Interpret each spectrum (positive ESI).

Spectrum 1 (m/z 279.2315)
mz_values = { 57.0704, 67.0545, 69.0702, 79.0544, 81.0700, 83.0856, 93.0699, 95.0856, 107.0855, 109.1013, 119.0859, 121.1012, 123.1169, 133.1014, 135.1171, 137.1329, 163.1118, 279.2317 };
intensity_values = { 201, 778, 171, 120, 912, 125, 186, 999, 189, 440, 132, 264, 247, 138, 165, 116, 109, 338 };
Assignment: Composition C18H31O2+; not identified further. Class: Fatty Acyls. Confidence 1.00. RT 4.5 min.
Annotated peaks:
- m/z 57.0704 C4H9+
- m/z 67.0545 C5H7+
- m/z 69.0702 C5H9+
- m/z 79.0544 C6H7+
- m/z 81.0700 C6H9+
- m/z 83.0856 C6H11+
- m/z 93.0699 C7H9+
- m/z 95.0856 C7H11+
- m/z 107.0855 C8H11+
- m/z 109.1013 C8H13+
- m/z 119.0859 C9H11+
- m/z 121.1012 C9H13+
- m/z 123.1169 C9H15+
- m/z 133.1014 C10H13+
- m/z 135.1171 C10H15+
- m/z 137.1329 C10H17+
- m/z 163.1118 C11H15O+
- m/z 279.2317 C18H31O2+ precursor

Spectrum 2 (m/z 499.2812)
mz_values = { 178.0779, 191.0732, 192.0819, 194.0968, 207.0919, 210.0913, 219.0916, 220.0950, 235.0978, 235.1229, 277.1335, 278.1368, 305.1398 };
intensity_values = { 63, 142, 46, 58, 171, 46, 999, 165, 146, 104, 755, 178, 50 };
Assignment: Unassigned. RT 4.5 min.

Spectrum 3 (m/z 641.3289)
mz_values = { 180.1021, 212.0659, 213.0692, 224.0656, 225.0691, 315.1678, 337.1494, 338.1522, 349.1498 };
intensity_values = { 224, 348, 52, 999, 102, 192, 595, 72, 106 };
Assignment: Not annotated. RT 4.5 min.

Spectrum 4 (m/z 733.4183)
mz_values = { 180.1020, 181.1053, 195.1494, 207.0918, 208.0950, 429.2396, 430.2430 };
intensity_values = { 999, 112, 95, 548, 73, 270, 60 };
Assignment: No confident match or formula. RT 4.5 min.

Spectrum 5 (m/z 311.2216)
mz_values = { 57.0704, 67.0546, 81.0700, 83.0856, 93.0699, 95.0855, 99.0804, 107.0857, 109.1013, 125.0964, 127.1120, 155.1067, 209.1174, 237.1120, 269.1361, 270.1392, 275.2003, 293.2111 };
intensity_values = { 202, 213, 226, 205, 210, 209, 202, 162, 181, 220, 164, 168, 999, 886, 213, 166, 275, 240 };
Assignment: Composition C18H31O4+; not identified further. Confidence 0.99. RT 4.5 min.
Annotated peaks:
- m/z 57.0704 C4H9+
- m/z 67.0546 C5H7+
- m/z 81.0700 C6H9+
- m/z 83.0856 C6H11+
- m/z 93.0699 C7H9+
- m/z 95.0855 C7H11+
- m/z 99.0804 C6H11O+
- m/z 107.0857 C8H11+
- m/z 109.1013 C8H13+
- m/z 125.0964 C8H13O+
- m/z 127.1120 C8H15O+
- m/z 155.1067 C9H15O2+
- m/z 209.1174 C12H17O3+
- m/z 275.2003 C18H27O2+
- m/z 293.2111 C18H29O3+

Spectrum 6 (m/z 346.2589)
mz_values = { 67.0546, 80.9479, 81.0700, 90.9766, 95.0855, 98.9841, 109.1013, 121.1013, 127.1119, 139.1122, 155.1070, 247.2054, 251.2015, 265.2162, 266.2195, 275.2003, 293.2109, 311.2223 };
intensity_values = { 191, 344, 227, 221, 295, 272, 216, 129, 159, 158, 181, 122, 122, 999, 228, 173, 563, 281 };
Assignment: C18H36NO5+; most likely C18H32O5 as [M+NH4]+. No structure assigned. Confidence 0.95. RT 4.6 min.
Annotated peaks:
- m/z 67.0546 C5H7+
- m/z 81.0700 C6H9+
- m/z 95.0855 C7H11+
- m/z 109.1013 C8H13+
- m/z 121.1013 C9H13+
- m/z 127.1119 C8H15O+
- m/z 139.1122 C9H15O+
- m/z 155.1070 C9H15O2+
- m/z 247.2054 C17H27O+
- m/z 251.2015 C16H27O2+
- m/z 265.2162 C17H29O2+
- m/z 275.2003 C18H27O2+
- m/z 293.2109 C18H29O3+
- m/z 311.2223 C18H31O4+

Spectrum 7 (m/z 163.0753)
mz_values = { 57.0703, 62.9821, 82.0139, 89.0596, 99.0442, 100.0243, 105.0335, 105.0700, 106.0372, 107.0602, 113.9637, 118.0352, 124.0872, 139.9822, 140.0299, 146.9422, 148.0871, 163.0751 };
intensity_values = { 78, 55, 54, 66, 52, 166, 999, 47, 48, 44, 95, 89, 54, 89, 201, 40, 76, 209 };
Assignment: Composition C10H11O2+; not identified further. Confidence 0.94. RT 4.6 min.
Annotated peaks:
- m/z 99.0442 C5H7O2+
- m/z 105.0335 C7H5O+
- m/z 105.0700 C8H9+
- m/z 163.0751 C10H11O2+ precursor
Chance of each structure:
- 3-hydroxypropyl benzoate, O=C(OCCCO)c1ccccc1 as [M+H-H2O]+: 0.05
- Benzoylacetone, CC(=O)CC(=O)c1ccccc1 as [M+H]+: 0.05
- Allyl benzoate, C=CCOC(=O)c1ccccc1 as [M+H]+: 0.04
- something else: 0.86

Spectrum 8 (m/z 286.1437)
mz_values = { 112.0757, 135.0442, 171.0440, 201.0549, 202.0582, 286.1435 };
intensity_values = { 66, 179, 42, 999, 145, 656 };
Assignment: C17H19NO3, seen as [M+H]+. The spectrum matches Piperine, O=C(C=CC=Cc1ccc2c(c1)OCO2)N1CCCCC1 (MSI level 2). RT 4.6 min.
Annotated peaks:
- m/z 112.0757 C6H10NO+
- m/z 135.0442 C8H7O2+
- m/z 171.0440 C11H7O2+
- m/z 201.0549 C12H9O3+
- m/z 286.1435 C17H20NO3+ precursor

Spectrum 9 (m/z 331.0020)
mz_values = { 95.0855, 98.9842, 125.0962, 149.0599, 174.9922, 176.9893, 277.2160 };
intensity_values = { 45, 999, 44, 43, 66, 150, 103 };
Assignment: No confident match or formula. RT 4.6 min.

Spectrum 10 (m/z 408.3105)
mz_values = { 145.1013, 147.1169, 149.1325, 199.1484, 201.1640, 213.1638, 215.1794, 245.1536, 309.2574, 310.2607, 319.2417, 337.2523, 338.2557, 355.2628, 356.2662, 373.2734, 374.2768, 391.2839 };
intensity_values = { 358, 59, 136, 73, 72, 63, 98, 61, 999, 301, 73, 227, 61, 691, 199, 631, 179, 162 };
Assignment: Level 3: C24H38O4 | [M+NH4]+ | 12-Ketolithocholic acid or isomer | CC(CCC(=O)O)C1CCC2C3CCC4CC(O)CCC4(C)C3CC(=O)C12C. (Lipids and lipid-like molecules / Steroids and steroid derivatives). RT 4.6 min.
Annotated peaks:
- m/z 145.1013 C11H13+
- m/z 147.1169 C11H15+
- m/z 149.1325 C11H17+
- m/z 199.1484 C15H19+
- m/z 201.1640 C15H21+
- m/z 213.1638 C16H21+
- m/z 215.1794 C16H23+
- m/z 309.2574 C23H33+
- m/z 337.2523 C24H33O+
- m/z 355.2628 C24H35O2+
- m/z 373.2734 C24H37O3+
- m/z 391.2839 C24H39O4+

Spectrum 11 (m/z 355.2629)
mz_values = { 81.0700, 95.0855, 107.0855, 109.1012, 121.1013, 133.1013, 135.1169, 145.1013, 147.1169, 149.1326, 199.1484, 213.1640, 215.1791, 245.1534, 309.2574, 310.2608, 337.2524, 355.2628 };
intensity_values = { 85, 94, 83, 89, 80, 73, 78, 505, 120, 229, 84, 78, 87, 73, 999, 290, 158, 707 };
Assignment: Composition C24H35O2+; not identified further. Class: Steroids and steroid derivatives. Confidence 1.00. RT 4.7 min.
Annotated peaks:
- m/z 81.0700 C6H9+
- m/z 95.0855 C7H11+
- m/z 107.0855 C8H11+
- m/z 109.1012 C8H13+
- m/z 121.1013 C9H13+
- m/z 133.1013 C10H13+
- m/z 135.1169 C10H15+
- m/z 145.1013 C11H13+
- m/z 147.1169 C11H15+
- m/z 149.1326 C11H17+
- m/z 199.1484 C15H19+
- m/z 213.1640 C16H21+
- m/z 215.1791 C16H23+
- m/z 245.1534 C16H21O2+
- m/z 309.2574 C23H33+
- m/z 337.2524 C24H33O+
- m/z 355.2628 C24H35O2+ precursor

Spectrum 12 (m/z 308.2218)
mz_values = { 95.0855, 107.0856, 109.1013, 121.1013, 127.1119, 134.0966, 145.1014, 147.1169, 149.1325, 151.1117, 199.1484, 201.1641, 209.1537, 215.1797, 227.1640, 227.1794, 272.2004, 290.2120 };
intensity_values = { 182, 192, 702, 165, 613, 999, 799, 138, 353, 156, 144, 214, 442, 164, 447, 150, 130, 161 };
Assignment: Composition C18H30NO3+; not identified further. Confidence 0.99. RT 4.7 min.
Annotated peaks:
- m/z 95.0855 C7H11+
- m/z 107.0856 C8H11+
- m/z 109.1013 C8H13+
- m/z 121.1013 C9H13+
- m/z 127.1119 C8H15O+
- m/z 134.0966 C9H12N+
- m/z 145.1014 C11H13+
- m/z 147.1169 C11H15+
- m/z 149.1325 C11H17+
- m/z 151.1117 C10H15O+
- m/z 199.1484 C15H19+
- m/z 201.1641 C15H21+
- m/z 209.1537 C13H21O2+
- m/z 215.1797 C16H23+
- m/z 227.1640 C13H23O3+
- m/z 227.1794 C17H23+
- m/z 272.2004 C18H26NO+
- m/z 290.2120 C18H28NO2+

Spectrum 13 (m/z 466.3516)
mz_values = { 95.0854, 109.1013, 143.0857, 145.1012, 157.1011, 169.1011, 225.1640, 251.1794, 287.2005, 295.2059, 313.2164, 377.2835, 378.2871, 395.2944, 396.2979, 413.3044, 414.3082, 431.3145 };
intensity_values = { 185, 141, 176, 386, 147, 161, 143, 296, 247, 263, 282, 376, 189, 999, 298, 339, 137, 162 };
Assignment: C27H48NO5+; most likely C27H44O5 as [M+NH4]+. No structure assigned. Class: Steroids and steroid derivatives. Confidence 0.97. RT 4.7 min.
Annotated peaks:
- m/z 95.0854 C7H11+
- m/z 109.1013 C8H13+
- m/z 143.0857 C11H11+
- m/z 145.1012 C11H13+
- m/z 157.1011 C12H13+
- m/z 169.1011 C13H13+
- m/z 225.1640 C17H21+
- m/z 251.1794 C19H23+
- m/z 377.2835 C27H37O+
- m/z 395.2944 C27H39O2+
- m/z 413.3044 C27H41O3+
- m/z 431.3145 C27H43O4+
Chance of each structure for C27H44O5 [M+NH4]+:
- 3alpha,12alpha-Dihydroxy-7-oxo-5beta-cholestan-26-oic acid, CC(CCCC(C)C1CCC2C3C(=O)CC4CC(O)CCC4(C)C3CC(O)C12C)C(=O)O: 0.15
- CC1(C)CCC(C(C)(O)C2CCC3(O)C4=CCC5CC(O)C(O)CC5(C)C4CCC23C)O1: 0.04
- something else: 0.81

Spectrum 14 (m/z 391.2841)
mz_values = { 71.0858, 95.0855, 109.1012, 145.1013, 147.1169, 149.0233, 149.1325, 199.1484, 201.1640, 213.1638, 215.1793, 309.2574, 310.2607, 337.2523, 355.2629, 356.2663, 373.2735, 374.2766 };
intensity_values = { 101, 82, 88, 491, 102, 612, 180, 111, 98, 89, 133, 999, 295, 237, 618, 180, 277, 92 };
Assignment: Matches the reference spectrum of 12-Ketolithocholic acid. Formula C24H38O4, ion [M+H]+, structure CC(CCC(=O)O)C1CCC2C3CCC4CC(O)CCC4(C)C3CC(=O)C12C. RT 4.7 min.
Annotated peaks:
- m/z 95.0855 C7H11+
- m/z 109.1012 C8H13+
- m/z 145.1013 C11H13+
- m/z 147.1169 C11H15+
- m/z 149.1325 C11H17+
- m/z 199.1484 C15H19+
- m/z 201.1640 C15H21+
- m/z 213.1638 C16H21+
- m/z 215.1793 C16H23+
- m/z 309.2574 C23H33+
- m/z 337.2523 C24H33O+
- m/z 355.2629 C24H35O2+
- m/z 373.2735 C24H37O3+

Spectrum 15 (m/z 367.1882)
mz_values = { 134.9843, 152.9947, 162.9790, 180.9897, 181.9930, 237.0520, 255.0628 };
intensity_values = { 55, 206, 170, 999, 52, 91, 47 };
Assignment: C16H32O7P+; most likely C16H31O7P as [M+H]+. No structure assigned. Class: Organic phosphonic acids and derivatives. Confidence 0.94. RT 4.7 min.
Annotated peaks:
- m/z 134.9843 C3H4O4P+
- m/z 152.9947 C3H6O5P+
- m/z 162.9790 C4H4O5P+
- m/z 180.9897 C4H6O6P+
- m/z 237.0520 C8H14O6P+
- m/z 255.0628 C8H16O7P+
Chance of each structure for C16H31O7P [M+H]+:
- CCCCOC(=O)CC(C(=O)O)P(=O)(OCCCC)OCCCC (in silico): 0.07
- CCCCOC(=O)CC(C(=O)OCCCC)P(=O)(OCC)OCC (in silico): 0.05
- something else: 0.88

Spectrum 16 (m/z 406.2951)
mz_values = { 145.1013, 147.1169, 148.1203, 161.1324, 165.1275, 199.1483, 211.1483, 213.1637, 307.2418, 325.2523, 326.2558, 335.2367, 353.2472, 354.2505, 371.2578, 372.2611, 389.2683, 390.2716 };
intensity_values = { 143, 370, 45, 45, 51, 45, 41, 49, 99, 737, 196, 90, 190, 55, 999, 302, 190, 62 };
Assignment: Composition C24H40NO4+; not identified further. Class: Steroids and steroid derivatives. Confidence 1.00. RT 4.8 min.
Annotated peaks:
- m/z 145.1013 C11H13+
- m/z 147.1169 C11H15+
- m/z 161.1324 C12H17+
- m/z 165.1275 C11H17O+
- m/z 199.1483 C15H19+
- m/z 211.1483 C16H19+
- m/z 213.1637 C16H21+
- m/z 307.2418 C23H31+
- m/z 325.2523 C23H33O+
- m/z 335.2367 C24H31O+
- m/z 353.2472 C24H33O2+
- m/z 371.2578 C24H35O3+
- m/z 389.2683 C24H37O4+

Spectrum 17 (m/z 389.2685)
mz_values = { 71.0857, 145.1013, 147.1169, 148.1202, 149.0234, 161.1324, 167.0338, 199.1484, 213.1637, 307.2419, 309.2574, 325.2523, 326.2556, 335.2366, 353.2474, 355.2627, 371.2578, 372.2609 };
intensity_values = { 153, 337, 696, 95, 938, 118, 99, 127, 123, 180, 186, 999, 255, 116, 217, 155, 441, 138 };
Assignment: Composition C24H37O4+; not identified further. Class: Steroids and steroid derivatives. Confidence 1.00. RT 4.8 min.
Annotated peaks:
- m/z 71.0857 C5H11+
- m/z 145.1013 C11H13+
- m/z 147.1169 C11H15+
- m/z 149.0234 C8H5O3+
- m/z 161.1324 C12H17+
- m/z 167.0338 C8H7O4+
- m/z 199.1484 C15H19+
- m/z 213.1637 C16H21+
- m/z 307.2419 C23H31+
- m/z 309.2574 C23H33+
- m/z 325.2523 C23H33O+
- m/z 335.2366 C24H31O+
- m/z 353.2474 C24H33O2+
- m/z 371.2578 C24H35O3+

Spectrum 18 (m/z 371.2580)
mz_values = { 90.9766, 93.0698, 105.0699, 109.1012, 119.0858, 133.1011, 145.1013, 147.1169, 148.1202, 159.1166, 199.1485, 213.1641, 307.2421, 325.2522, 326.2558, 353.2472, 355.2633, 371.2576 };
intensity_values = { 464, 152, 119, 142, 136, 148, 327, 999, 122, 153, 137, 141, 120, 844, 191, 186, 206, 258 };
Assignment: Composition C24H35O3+; not identified further. Class: Steroids and steroid derivatives. Confidence 1.00. RT 4.8 min.
Annotated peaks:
- m/z 93.0698 C7H9+
- m/z 105.0699 C8H9+
- m/z 109.1012 C8H13+
- m/z 119.0858 C9H11+
- m/z 133.1011 C10H13+
- m/z 145.1013 C11H13+
- m/z 147.1169 C11H15+
- m/z 159.1166 C12H15+
- m/z 199.1485 C15H19+
- m/z 213.1641 C16H21+
- m/z 307.2421 C23H31+
- m/z 325.2522 C23H33O+
- m/z 353.2472 C24H33O2+
- m/z 371.2576 C24H35O3+ precursor
Chance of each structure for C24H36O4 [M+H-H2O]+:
- 3,12-Diketocholanic acid, CC(CCC(=O)O)C1CCC2C3CCC4CC(=O)CCC4(C)C3CC(=O)C12C: 0.42
- something else: 0.58

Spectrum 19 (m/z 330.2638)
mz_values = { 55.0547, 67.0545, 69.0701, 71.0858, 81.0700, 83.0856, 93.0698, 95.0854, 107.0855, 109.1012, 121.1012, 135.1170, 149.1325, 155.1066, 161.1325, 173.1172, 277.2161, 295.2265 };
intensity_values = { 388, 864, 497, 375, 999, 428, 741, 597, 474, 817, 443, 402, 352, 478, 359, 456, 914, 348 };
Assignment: Composition C18H36NO4+; not identified further. Confidence 1.00. RT 4.9 min.
Annotated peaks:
- m/z 55.0547 C4H7+
- m/z 67.0545 C5H7+
- m/z 69.0701 C5H9+
- m/z 71.0858 C5H11+
- m/z 81.0700 C6H9+
- m/z 83.0856 C6H11+
- m/z 93.0698 C7H9+
- m/z 95.0854 C7H11+
- m/z 107.0855 C8H11+
- m/z 109.1012 C8H13+
- m/z 121.1012 C9H13+
- m/z 135.1170 C10H15+
- m/z 149.1325 C11H17+
- m/z 155.1066 C9H15O2+
- m/z 161.1325 C12H17+
- m/z 173.1172 C9H17O3+
- m/z 277.2161 C18H29O2+
- m/z 295.2265 C18H31O3+

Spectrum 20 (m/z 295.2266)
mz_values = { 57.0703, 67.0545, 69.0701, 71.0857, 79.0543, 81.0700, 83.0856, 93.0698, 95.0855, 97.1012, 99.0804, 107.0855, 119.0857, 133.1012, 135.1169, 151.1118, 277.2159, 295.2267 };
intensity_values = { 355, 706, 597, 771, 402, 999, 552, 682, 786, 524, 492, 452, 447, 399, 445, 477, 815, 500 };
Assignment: Composition C18H31O3+; not identified further. Confidence 1.00. RT 4.9 min.
Annotated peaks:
- m/z 57.0703 C4H9+
- m/z 67.0545 C5H7+
- m/z 69.0701 C5H9+
- m/z 71.0857 C5H11+
- m/z 79.0543 C6H7+
- m/z 81.0700 C6H9+
- m/z 83.0856 C6H11+
- m/z 93.0698 C7H9+
- m/z 95.0855 C7H11+
- m/z 97.1012 C7H13+
- m/z 99.0804 C6H11O+
- m/z 107.0855 C8H11+
- m/z 119.0857 C9H11+
- m/z 133.1012 C10H13+
- m/z 135.1169 C10H15+
- m/z 151.1118 C10H15O+
- m/z 277.2159 C18H29O2+
- m/z 295.2267 C18H31O3+ precursor

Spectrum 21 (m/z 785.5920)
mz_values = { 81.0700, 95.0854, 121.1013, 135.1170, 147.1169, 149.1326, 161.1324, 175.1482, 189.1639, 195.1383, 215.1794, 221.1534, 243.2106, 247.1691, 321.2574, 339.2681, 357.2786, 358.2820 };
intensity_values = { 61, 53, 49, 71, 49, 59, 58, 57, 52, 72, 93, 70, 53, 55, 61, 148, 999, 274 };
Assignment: Composition C48H81O8+; not identified further. Class: Steroids and steroid derivatives. Confidence 1.00. RT 4.9 min.
Annotated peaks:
- m/z 81.0700 C6H9+
- m/z 95.0854 C7H11+
- m/z 121.1013 C9H13+
- m/z 135.1170 C10H15+
- m/z 147.1169 C11H15+
- m/z 149.1326 C11H17+
- m/z 161.1324 C12H17+
- m/z 175.1482 C13H19+
- m/z 189.1639 C14H21+
- m/z 195.1383 C12H19O2+
- m/z 215.1794 C16H23+
- m/z 221.1534 C14H21O2+
- m/z 243.2106 C18H27+
- m/z 247.1691 C16H23O2+
- m/z 321.2574 C24H33+
- m/z 339.2681 C24H35O+
- m/z 357.2786 C24H37O2+
Chance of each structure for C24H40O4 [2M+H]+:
- Deoxycholic acid, CC(CCC(=O)O)C1CCC2C3CCC4CC(O)CCC4(C)C3CC(O)C12C: 0.30
- ChenoDeoxyCholic acid, CC(CCC(=O)O)C1CCC2C3C(O)CC4CC(O)CCC4(C)C3CCC12C: 0.13
- Hyodeoxycholic acid, CC(CCC(=O)O)C1CCC2C3CC(O)C4CC(O)CCC4(C)C3CCC12C: 0.05
- CC(CCC(=O)O)C1CCC2C3CCC4CC(O)CCC4(C)C3C(O)CC12C: 0.04
- 1beta,3alpha-Dihydroxy-5beta-cholan-24-oic Acid, CC(CCC(=O)O)C1CCC2C3CCC4CC(O)CC(O)C4(C)C3CCC12C: 0.03
- something else: 0.45

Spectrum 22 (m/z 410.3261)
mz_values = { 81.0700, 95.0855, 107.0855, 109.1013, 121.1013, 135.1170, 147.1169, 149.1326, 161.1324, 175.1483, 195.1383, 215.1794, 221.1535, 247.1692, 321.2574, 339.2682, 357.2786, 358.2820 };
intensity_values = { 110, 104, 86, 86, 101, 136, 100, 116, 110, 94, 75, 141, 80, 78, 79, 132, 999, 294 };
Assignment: Deoxycholic acid, C24H40O4, [M+NH4]+, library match (level 2). SMILES CC(CCC(=O)O)C1CCC2C3CCC4CC(O)CCC4(C)C3CC(O)C12C The isomer ChenoDeoxyCholic acid (CC(CCC(=O)O)C1CCC2C3C(O)CC4CC(O)CCC4(C)C3CCC12C) fits about as well. RT 4.9 min.
Annotated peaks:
- m/z 81.0700 C6H9+
- m/z 95.0855 C7H11+
- m/z 107.0855 C8H11+
- m/z 109.1013 C8H13+
- m/z 121.1013 C9H13+
- m/z 135.1170 C10H15+
- m/z 147.1169 C11H15+
- m/z 149.1326 C11H17+
- m/z 161.1324 C12H17+
- m/z 175.1483 C13H19+
- m/z 195.1383 C12H19O2+
- m/z 215.1794 C16H23+
- m/z 221.1535 C14H21O2+
- m/z 321.2574 C24H33+
- m/z 339.2682 C24H35O+
- m/z 357.2786 C24H37O2+

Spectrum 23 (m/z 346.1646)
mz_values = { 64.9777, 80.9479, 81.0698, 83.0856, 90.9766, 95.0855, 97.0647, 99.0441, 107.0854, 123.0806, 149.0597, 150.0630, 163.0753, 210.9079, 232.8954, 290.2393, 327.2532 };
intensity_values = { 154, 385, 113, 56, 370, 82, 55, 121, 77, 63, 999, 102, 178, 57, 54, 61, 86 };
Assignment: C19H24NO5+; most likely C19H20O5 as [M+NH4]+. No structure assigned. Confidence 0.93. RT 5.1 min.
Annotated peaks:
- m/z 81.0698 C6H9+
- m/z 83.0856 C6H11+
- m/z 95.0855 C7H11+
- m/z 97.0647 C6H9O+
- m/z 99.0441 C5H7O2+
- m/z 107.0854 C8H11+
- m/z 123.0806 C8H11O+
- m/z 149.0597 C9H9O2+
- m/z 163.0753 C10H11O2+
Chance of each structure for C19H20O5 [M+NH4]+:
- 3-(2-benzoyloxyethoxy)propyl benzoate, O=C(OCCCOCCOC(=O)c1ccccc1)c1ccccc1: 0.29
- 2-(2-benzoyloxypropoxy)ethyl benzoate, CC(COCCOC(=O)c1ccccc1)OC(=O)c1ccccc1: 0.20
- 2-(1-benzoyloxypropan-2-yloxy)ethyl benzoate, CC(COC(=O)c1ccccc1)OCCOC(=O)c1ccccc1: 0.06
- something else: 0.45

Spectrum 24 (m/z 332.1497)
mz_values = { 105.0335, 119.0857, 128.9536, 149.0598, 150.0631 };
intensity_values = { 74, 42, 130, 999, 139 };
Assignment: C18H18O5, seen as [M+NH4]+; assigned to Diethylene glycol dibenzoate, O=C(OCCOCCOC(=O)c1ccccc1)c1ccccc1. Class: Benzene and substituted derivatives. Confidence 0.95. RT 5.4 min.
Annotated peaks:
- m/z 105.0335 C7H5O+ benzoyl
- m/z 119.0857 C9H11+
- m/z 149.0598 C9H9O2+
Chance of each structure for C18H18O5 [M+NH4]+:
- Diethylene glycol dibenzoate, O=C(OCCOCCOC(=O)c1ccccc1)c1ccccc1: 0.95
- something else: 0.05

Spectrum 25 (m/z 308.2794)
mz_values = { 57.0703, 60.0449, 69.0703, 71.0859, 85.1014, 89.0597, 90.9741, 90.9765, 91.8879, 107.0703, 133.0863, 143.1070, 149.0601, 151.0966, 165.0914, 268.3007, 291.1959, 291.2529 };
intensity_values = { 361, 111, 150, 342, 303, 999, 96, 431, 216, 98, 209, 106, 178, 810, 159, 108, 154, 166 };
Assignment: C16H38NO4+; most likely C16H34O4 as [M+NH4]+. No structure assigned. Class: Organooxygen compounds. Confidence 0.93. RT 5.4 min.
Annotated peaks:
- m/z 57.0703 C4H9+
- m/z 69.0703 C5H9+
- m/z 71.0859 C5H11+
- m/z 85.1014 C6H13+
- m/z 107.0703 C4H11O3+
- m/z 143.1070 C8H15O2+
- m/z 151.0966 C6H15O4+
- m/z 291.2529 C16H35O4+
Chance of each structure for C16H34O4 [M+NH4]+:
- 2-[2-(2-decoxyethoxy)ethoxy]ethanol, CCCCCCCCCCOCCOCCOCCO: 0.38
- 2-[2-[2-(7-methylnonoxy)ethoxy]ethoxy]ethanol, CCC(C)CCCCCCOCCOCCOCCO: 0.04
- 2-[2-[2-(8-methylnonoxy)ethoxy]ethoxy]ethanol, CC(C)CCCCCCCOCCOCCOCCO: 0.04
- something else: 0.54

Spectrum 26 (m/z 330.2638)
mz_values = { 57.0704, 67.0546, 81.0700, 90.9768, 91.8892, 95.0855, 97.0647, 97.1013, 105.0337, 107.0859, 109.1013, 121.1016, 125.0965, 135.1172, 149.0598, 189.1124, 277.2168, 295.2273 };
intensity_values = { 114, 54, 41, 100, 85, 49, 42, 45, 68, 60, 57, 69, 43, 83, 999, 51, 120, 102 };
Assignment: Composition C18H36NO4+; not identified further. Confidence 0.99. RT 5.6 min.
Annotated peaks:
- m/z 57.0704 C4H9+
- m/z 67.0546 C5H7+
- m/z 81.0700 C6H9+
- m/z 95.0855 C7H11+
- m/z 97.0647 C6H9O+
- m/z 97.1013 C7H13+
- m/z 105.0337 C7H5O+
- m/z 107.0859 C8H11+
- m/z 109.1013 C8H13+
- m/z 121.1016 C9H13+
- m/z 125.0965 C8H13O+
- m/z 135.1172 C10H15+
- m/z 149.0598 C9H9O2+
- m/z 189.1124 C9H17O4+
- m/z 277.2168 C18H29O2+
- m/z 295.2273 C18H31O3+

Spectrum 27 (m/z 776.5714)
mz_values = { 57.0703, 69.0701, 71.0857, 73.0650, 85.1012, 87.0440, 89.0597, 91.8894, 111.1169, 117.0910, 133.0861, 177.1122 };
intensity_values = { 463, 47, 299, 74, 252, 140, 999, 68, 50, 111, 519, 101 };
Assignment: C38H82NO14+; most likely C38H78O14 as [M+NH4]+. No structure assigned. Class: Organooxygen compounds. Confidence 0.92. RT 5.6 min.
Annotated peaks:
- m/z 57.0703 C4H9+
- m/z 69.0701 C5H9+
- m/z 71.0857 C5H11+
- m/z 73.0650 C4H9O+
- m/z 85.1012 C6H13+
- m/z 87.0440 C4H7O2+
- m/z 89.0597 C4H9O2+
- m/z 111.1169 C8H15+
- m/z 117.0910 C6H13O2+
- m/z 133.0861 C6H13O3+
- m/z 177.1122 C8H17O4+
Chance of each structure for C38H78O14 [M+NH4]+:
- CCCCCCCCCCCCOCCOCCOCCOCCOCCOCCOCCOCCOCCOCCOCCOCCOCCO: 0.47
- something else: 0.53

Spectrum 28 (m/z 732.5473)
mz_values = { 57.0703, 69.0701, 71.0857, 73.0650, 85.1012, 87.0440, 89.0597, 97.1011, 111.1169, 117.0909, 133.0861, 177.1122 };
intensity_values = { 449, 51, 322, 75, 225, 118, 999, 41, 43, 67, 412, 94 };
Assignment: C36H78NO13+; most likely C36H74O13 as [M+NH4]+. No structure assigned. Class: Organooxygen compounds. Confidence 0.91. RT 5.6 min.
Annotated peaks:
- m/z 57.0703 C4H9+
- m/z 69.0701 C5H9+
- m/z 71.0857 C5H11+
- m/z 73.0650 C4H9O+
- m/z 85.1012 C6H13+
- m/z 87.0440 C4H7O2+
- m/z 89.0597 C4H9O2+
- m/z 97.1011 C7H13+
- m/z 111.1169 C8H15+
- m/z 117.0909 C6H13O2+
- m/z 133.0861 C6H13O3+
- m/z 177.1122 C8H17O4+
Chance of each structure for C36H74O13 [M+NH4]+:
- CCCCCCCCCCCCOCCOCCOCCOCCOCCOCCOCCOCCOCCOCCOCCOCCO: 0.46
- something else: 0.54

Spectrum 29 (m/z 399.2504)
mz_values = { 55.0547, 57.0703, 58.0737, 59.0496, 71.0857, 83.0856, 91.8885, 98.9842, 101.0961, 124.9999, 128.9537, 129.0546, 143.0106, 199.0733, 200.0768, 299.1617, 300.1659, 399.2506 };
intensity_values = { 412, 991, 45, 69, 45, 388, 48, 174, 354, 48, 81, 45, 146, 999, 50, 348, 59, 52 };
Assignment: C18H39O7P, seen as [M+H]+; assigned to Tri(butoxyethyl)phosphate, CCCCOCCOP(=O)(OCCOCCCC)OCCOCCCC. Class: Organic phosphoric acids and derivatives. Confidence 0.95. RT 5.6 min.
Annotated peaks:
- m/z 55.0547 C4H7+
- m/z 57.0703 C4H9+
- m/z 59.0496 C3H7O+
- m/z 71.0857 C5H11+
- m/z 83.0856 C6H11+
- m/z 98.9842 H4O4P+
- m/z 101.0961 C6H13O+
- m/z 124.9999 C2H6O4P+
- m/z 129.0546 C6H9O3+
- m/z 143.0106 C2H8O5P+
- m/z 199.0733 C6H16O5P+
- m/z 299.1617 C12H28O6P+
- m/z 399.2506 C18H40O7P+ precursor
Chance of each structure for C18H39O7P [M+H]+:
- Tri(butoxyethyl)phosphate, CCCCOCCOP(=O)(OCCOCCCC)OCCOCCCC: 0.95
- something else: 0.05
